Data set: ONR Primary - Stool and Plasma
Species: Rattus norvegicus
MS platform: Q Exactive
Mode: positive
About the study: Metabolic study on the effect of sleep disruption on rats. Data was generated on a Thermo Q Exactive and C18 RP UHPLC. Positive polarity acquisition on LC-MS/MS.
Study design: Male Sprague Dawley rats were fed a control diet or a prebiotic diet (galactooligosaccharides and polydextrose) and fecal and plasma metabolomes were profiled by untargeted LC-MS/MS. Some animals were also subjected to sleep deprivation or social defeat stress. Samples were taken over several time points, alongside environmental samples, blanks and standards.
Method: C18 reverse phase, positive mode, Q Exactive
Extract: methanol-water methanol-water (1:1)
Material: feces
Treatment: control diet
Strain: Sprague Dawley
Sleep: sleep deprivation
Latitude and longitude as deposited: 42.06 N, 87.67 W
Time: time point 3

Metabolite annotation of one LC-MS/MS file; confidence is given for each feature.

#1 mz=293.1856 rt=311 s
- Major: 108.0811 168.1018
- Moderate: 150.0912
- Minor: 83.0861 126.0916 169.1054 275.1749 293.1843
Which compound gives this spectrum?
Ion formula C16H25N2O3+; adduct and structure open. Confidence 0.98.
Annotated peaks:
  293.1843 C16H25N2O3+ (precursor)
  275.1749 C16H23N2O2+
  168.1018 C9H14NO2+
  150.0912 C9H12NO+
  126.0916 C7H12NO+
  108.0811 C7H10N+
  83.0861 C6H11+

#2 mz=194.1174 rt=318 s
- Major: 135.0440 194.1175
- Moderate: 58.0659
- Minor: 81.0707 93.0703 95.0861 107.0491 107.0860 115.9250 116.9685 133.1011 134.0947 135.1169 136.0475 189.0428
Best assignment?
Ion formula C11H16NO2+; adduct and structure open. Confidence 1.00.
Annotated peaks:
  194.1175 C11H16NO2+ (precursor)
  135.1169 C10H15+
  135.0440 C8H7O2+
  107.0491 C7H7O+
  95.0861 C7H11+
  81.0707 C6H9+
  58.0659 C3H8N+
Possible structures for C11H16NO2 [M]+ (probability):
  (4-carboxyphenyl)methyl-trimethylazanium, C[N+](C)(C)Cc1ccc(C(=O)O)cc1: 0.30
  none of these: 0.70

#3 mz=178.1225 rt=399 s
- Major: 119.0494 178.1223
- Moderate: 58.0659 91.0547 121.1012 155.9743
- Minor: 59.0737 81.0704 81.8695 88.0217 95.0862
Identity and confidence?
Ion formula C11H16NO+; adduct and structure open. Confidence 1.00.
Annotated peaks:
  178.1223 C11H16NO+ (precursor)
  121.1012 C9H13+
  119.0494 C8H7O+
  95.0862 C7H11+
  91.0547 C7H7+
  81.0704 C6H9+
  58.0659 C3H8N+
Possible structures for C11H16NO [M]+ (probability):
  (3-formylphenyl)methyl-trimethylazanium, C[N+](C)(C)Cc1cccc(C=O)c1: 0.34
  (2-formylphenyl)methyl-trimethylazanium, C[N+](C)(C)Cc1ccccc1C=O: 0.27
  trimethyl(phenacyl)azanium, C[N+](C)(C)CC(=O)c1ccccc1: 0.16
  (4-formylphenyl)methyl-trimethylazanium, C[N+](C)(C)Cc1ccc(C=O)cc1: 0.04
  none of these: 0.19

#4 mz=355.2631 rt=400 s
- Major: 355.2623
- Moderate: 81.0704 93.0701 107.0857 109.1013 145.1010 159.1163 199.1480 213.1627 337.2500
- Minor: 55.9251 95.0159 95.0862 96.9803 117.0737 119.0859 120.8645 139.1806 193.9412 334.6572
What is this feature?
Ion formula C24H35O2+; adduct and structure open. Confidence 0.92.
Annotated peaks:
  355.2623 C24H35O2+ (precursor)
  199.1480 C15H19+
  159.1163 C12H15+
  145.1010 C11H13+
  119.0859 C9H11+
  109.1013 C8H13+
  107.0857 C8H11+
  95.0862 C7H11+
  93.0701 C7H9+
  81.0704 C6H9+

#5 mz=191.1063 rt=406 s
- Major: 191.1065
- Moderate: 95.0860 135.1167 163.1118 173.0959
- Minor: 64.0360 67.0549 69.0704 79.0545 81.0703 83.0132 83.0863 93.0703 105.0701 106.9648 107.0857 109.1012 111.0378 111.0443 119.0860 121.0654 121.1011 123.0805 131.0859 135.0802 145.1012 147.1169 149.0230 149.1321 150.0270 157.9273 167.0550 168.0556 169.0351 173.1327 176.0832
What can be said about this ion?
Ion formula C12H15O2+; adduct and structure open. Confidence 1.00.
Annotated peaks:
  191.1065 C12H15O2+ (precursor)
  176.0832 C11H12O2+•
  173.0959 C12H13O+
  163.1118 C11H15O+
  147.1169 C11H15+
  145.1012 C11H13+
  135.1167 C10H15+
  135.0802 C9H11O+
  131.0859 C10H11+
  123.0805 C8H11O+
  121.1011 C9H13+
  121.0654 C8H9O+
  119.0860 C9H11+
  111.0443 C6H7O2+
  109.1012 C8H13+
  107.0857 C8H11+
  105.0701 C8H9+
  95.0860 C7H11+
  93.0703 C7H9+
  83.0863 C6H11+
  83.0132 C4H3O2+
  81.0703 C6H9+
  79.0545 C6H7+
  69.0704 C5H9+
  67.0549 C5H7+

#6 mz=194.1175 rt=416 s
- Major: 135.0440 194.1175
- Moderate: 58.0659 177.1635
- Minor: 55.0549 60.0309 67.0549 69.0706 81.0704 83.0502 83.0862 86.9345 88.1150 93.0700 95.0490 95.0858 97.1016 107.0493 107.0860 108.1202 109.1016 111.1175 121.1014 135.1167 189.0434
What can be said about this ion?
Ion formula C11H16NO2+; adduct and structure open. Confidence 1.00.
Annotated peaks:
  194.1175 C11H16NO2+ (precursor)
  135.1167 C10H15+
  135.0440 C8H7O2+
  121.1014 C9H13+
  109.1016 C8H13+
  107.0860 C8H11+
  107.0493 C7H7O+
  97.1016 C7H13+
  95.0858 C7H11+
  95.0490 C6H7O+
  93.0700 C7H9+
  83.0862 C6H11+
  83.0502 C5H7O+
  81.0704 C6H9+
  69.0706 C5H9+
  67.0549 C5H7+
  58.0659 C3H8N+
  55.0549 C4H7+
Possible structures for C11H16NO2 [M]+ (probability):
  (4-carboxyphenyl)methyl-trimethylazanium, C[N+](C)(C)Cc1ccc(C(=O)O)cc1: 0.30
  none of these: 0.70

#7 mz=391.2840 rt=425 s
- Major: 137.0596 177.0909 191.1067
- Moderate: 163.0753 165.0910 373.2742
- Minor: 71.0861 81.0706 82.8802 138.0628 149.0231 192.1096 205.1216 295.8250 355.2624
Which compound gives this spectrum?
Ion formula C24H39O4+; adduct and structure open. Confidence 0.99.
Annotated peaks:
  373.2742 C24H37O3+
  355.2624 C24H35O2+
  205.1216 C13H17O2+
  191.1067 C12H15O2+
  177.0909 C11H13O2+
  165.0910 C10H13O2+
  163.0753 C10H11O2+
  149.0231 C8H5O3+
  137.0596 C8H9O2+
  81.0706 C6H9+
  71.0861 C5H11+

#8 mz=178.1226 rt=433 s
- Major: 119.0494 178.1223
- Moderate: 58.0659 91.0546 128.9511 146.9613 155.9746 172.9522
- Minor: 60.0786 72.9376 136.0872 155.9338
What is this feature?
Ion formula C11H16NO+; adduct and structure open. Confidence 1.00.
Annotated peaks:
  178.1223 C11H16NO+ (precursor)
  119.0494 C8H7O+
  91.0546 C7H7+
  58.0659 C3H8N+
Possible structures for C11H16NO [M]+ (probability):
  (2-formylphenyl)methyl-trimethylazanium, C[N+](C)(C)Cc1ccccc1C=O: 0.28
  trimethyl(phenacyl)azanium, C[N+](C)(C)CC(=O)c1ccccc1: 0.17
  (3-formylphenyl)methyl-trimethylazanium, C[N+](C)(C)Cc1cccc(C=O)c1: 0.11
  (4-formylphenyl)methyl-trimethylazanium, C[N+](C)(C)Cc1ccc(C=O)cc1: 0.07
  none of these: 0.37

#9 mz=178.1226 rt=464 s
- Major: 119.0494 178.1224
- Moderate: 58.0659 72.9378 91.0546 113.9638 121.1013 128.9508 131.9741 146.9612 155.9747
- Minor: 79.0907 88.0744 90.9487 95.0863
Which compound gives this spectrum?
Ion formula C11H16NO+; adduct and structure open. Confidence 1.00.
Annotated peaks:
  178.1224 C11H16NO+ (precursor)
  121.1013 C9H13+
  119.0494 C8H7O+
  95.0863 C7H11+
  91.0546 C7H7+
  58.0659 C3H8N+
Possible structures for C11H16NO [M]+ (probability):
  (2-formylphenyl)methyl-trimethylazanium, C[N+](C)(C)Cc1ccccc1C=O: 0.28
  trimethyl(phenacyl)azanium, C[N+](C)(C)CC(=O)c1ccccc1: 0.17
  (3-formylphenyl)methyl-trimethylazanium, C[N+](C)(C)Cc1cccc(C=O)c1: 0.11
  (4-formylphenyl)methyl-trimethylazanium, C[N+](C)(C)Cc1ccc(C=O)cc1: 0.07
  none of these: 0.37

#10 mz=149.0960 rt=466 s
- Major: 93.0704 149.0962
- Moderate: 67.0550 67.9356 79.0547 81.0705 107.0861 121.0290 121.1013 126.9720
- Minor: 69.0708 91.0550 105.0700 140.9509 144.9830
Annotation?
Ion formula C10H13O+; adduct and structure open. Confidence 1.00.
Annotated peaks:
  149.0962 C10H13O+ (precursor)
  121.1013 C9H13+
  107.0861 C8H11+
  105.0700 C8H9+
  93.0704 C7H9+
  91.0550 C7H7+
  81.0705 C6H9+
  79.0547 C6H7+
  69.0708 C5H9+
  67.0550 C5H7+

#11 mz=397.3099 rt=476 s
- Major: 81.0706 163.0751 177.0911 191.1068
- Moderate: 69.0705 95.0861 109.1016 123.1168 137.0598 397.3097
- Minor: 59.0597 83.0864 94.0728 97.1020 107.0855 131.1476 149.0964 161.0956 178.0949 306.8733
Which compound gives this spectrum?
Ion formula C27H41O2+; adduct and structure open. Class: Prenol lipids. Confidence 1.00.
Annotated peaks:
  397.3097 C27H41O2+ (precursor)
  191.1068 C12H15O2+
  177.0911 C11H13O2+
  163.0751 C10H11O2+
  161.0956 C11H13O+
  149.0964 C10H13O+
  137.0598 C8H9O2+
  123.1168 C9H15+
  109.1016 C8H13+
  107.0855 C8H11+
  97.1020 C7H13+
  95.0861 C7H11+
  83.0864 C6H11+
  81.0706 C6H9+
  69.0705 C5H9+

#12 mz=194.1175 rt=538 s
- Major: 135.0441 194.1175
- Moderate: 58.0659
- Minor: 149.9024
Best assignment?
Likely formula C11H15NO2 ([M+H]+, ion C11H16NO2+). Confidence 0.92.
Annotated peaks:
  194.1175 C11H16NO2+ (precursor)
  135.0441 C8H7O2+
  58.0659 C3H8N+
Possible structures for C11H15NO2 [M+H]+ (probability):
  1,3-Benzodioxolylbutanamine, CCC(N)Cc1ccc2c(c1)OCO2: 0.24
  3-[[ethyl(methyl)amino]methyl]benzoic acid, CCN(C)Cc1cccc(C(=O)O)c1: 0.06
  CNC(C)Cc1cccc(C(=O)O)c1 (in silico): 0.03
  none of these: 0.67
